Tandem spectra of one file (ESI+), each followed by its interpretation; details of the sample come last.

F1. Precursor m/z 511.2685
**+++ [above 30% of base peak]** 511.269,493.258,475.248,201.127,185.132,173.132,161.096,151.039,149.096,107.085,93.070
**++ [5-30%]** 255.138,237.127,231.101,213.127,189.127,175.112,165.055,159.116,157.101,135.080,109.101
Best ion formula, uncertain: C30H39O7+. Eluted at 348 s.
Peak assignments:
m/z 511.269 C30H39O7+ (precursor)
m/z 493.258 C30H37O6+ loss of H2O
m/z 475.248 C30H35O5+ loss of 2 H2O
m/z 255.138 C17H19O2+
m/z 237.127 C17H17O+
m/z 231.101 C14H15O3+
m/z 213.127 C15H17O+
m/z 201.127 C14H17O+
m/z 189.127 C13H17O+
m/z 185.132 C14H17+
m/z 175.112 C12H15O+
m/z 173.132 C13H17+
m/z 165.055 C9H9O3+
m/z 161.096 C11H13O+
m/z 159.116 C12H15+
m/z 157.101 C12H13+
m/z 151.039 C8H7O3+
m/z 149.096 C10H13O+
m/z 135.080 C9H11O+
m/z 109.101 C8H13+
m/z 107.085 C8H11+
m/z 93.070 C7H9+

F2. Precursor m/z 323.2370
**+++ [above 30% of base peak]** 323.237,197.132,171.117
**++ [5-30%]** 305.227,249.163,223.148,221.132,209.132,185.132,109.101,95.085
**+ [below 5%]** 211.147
Ion formula C23H31O+; adduct and structure open. Eluted at 378 s.
Peak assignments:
m/z 323.237 C23H31O+ (precursor)
m/z 305.227 C23H29+ loss of H2O
m/z 249.163 C19H21+ loss of C4H10O
m/z 223.148 C17H19+
m/z 221.132 C17H17+
m/z 211.147 C16H19+
m/z 209.132 C16H17+
m/z 197.132 C15H17+
m/z 185.132 C14H17+
m/z 171.117 C13H15+
m/z 109.101 C8H13+
m/z 95.085 C7H11+

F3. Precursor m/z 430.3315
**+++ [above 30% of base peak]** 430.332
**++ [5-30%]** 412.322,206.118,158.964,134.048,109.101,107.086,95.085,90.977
Ion formula C27H44NO3+; adduct and structure open. Eluted at 405 s.
Peak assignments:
m/z 430.332 C27H44NO3+ (precursor)
m/z 412.322 C27H42NO2+ loss of H2O
m/z 206.118 C12H16NO2+
m/z 109.101 C8H13+
m/z 107.086 C8H11+
m/z 95.085 C7H11+

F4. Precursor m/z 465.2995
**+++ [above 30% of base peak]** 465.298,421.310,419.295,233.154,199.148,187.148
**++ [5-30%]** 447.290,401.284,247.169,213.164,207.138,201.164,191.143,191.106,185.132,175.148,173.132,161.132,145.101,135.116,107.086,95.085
Ion formula C30H41O4+; adduct and structure open. Eluted at 416 s.
Peak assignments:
m/z 465.298 C30H41O4+ (precursor)
m/z 447.290 C30H39O3+ loss of H2O
m/z 421.310 C29H41O2+ loss of CO2
m/z 419.295 C29H39O2+ loss of CH2O2
m/z 401.284 C29H37O+ loss of CH2O2 + H2O
m/z 247.169 C16H23O2+
m/z 233.154 C15H21O2+
m/z 213.164 C16H21+
m/z 207.138 C13H19O2+
m/z 201.164 C15H21+
m/z 199.148 C15H19+
m/z 191.143 C13H19O+
m/z 191.106 C12H15O2+
m/z 187.148 C14H19+
m/z 185.132 C14H17+
m/z 175.148 C13H19+
m/z 173.132 C13H17+
m/z 161.132 C12H17+
m/z 145.101 C11H13+
m/z 135.116 C10H15+
m/z 107.086 C8H11+
m/z 95.085 C7H11+

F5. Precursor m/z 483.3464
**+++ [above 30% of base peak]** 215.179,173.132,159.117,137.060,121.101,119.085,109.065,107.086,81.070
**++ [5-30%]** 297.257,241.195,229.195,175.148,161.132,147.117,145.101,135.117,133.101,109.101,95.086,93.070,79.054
Ion formula C31H47O4+; adduct and structure open. Eluted at 419 s.
Peak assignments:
m/z 297.257 C22H33+
m/z 241.195 C18H25+
m/z 229.195 C17H25+
m/z 215.179 C16H23+
m/z 175.148 C13H19+
m/z 173.132 C13H17+
m/z 161.132 C12H17+
m/z 159.117 C12H15+
m/z 147.117 C11H15+
m/z 145.101 C11H13+
m/z 137.060 C8H9O2+
m/z 135.117 C10H15+
m/z 133.101 C10H13+
m/z 119.085 C9H11+
m/z 109.101 C8H13+
m/z 109.065 C7H9O+
m/z 107.086 C8H11+
m/z 95.086 C7H11+
m/z 93.070 C7H9+
m/z 81.070 C6H9+
m/z 79.054 C6H7+

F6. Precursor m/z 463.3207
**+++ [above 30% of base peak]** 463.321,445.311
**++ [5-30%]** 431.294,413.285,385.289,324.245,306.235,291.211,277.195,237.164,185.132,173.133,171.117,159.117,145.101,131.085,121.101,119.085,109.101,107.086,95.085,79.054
Best ion formula, uncertain: C31H43O3+. Eluted at 480 s.
Peak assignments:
m/z 463.321 C31H43O3+ (precursor)
m/z 445.311 C31H41O2+ loss of H2O
m/z 431.294 C30H39O2+ loss of CH4O
m/z 413.285 C30H37O+ loss of CH6O2
m/z 385.289 C29H37+ loss of C2H6O3
m/z 324.245 C23H32O+•
m/z 291.211 C22H27+
m/z 277.195 C21H25+
m/z 237.164 C18H21+
m/z 185.132 C14H17+
m/z 173.133 C13H17+
m/z 171.117 C13H15+
m/z 159.117 C12H15+
m/z 145.101 C11H13+
m/z 131.085 C10H11+
m/z 119.085 C9H11+
m/z 109.101 C8H13+
m/z 107.086 C8H11+
m/z 95.085 C7H11+
m/z 79.054 C6H7+

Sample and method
Source given for the study: environmental samples
Instrument: Q Exactive
Study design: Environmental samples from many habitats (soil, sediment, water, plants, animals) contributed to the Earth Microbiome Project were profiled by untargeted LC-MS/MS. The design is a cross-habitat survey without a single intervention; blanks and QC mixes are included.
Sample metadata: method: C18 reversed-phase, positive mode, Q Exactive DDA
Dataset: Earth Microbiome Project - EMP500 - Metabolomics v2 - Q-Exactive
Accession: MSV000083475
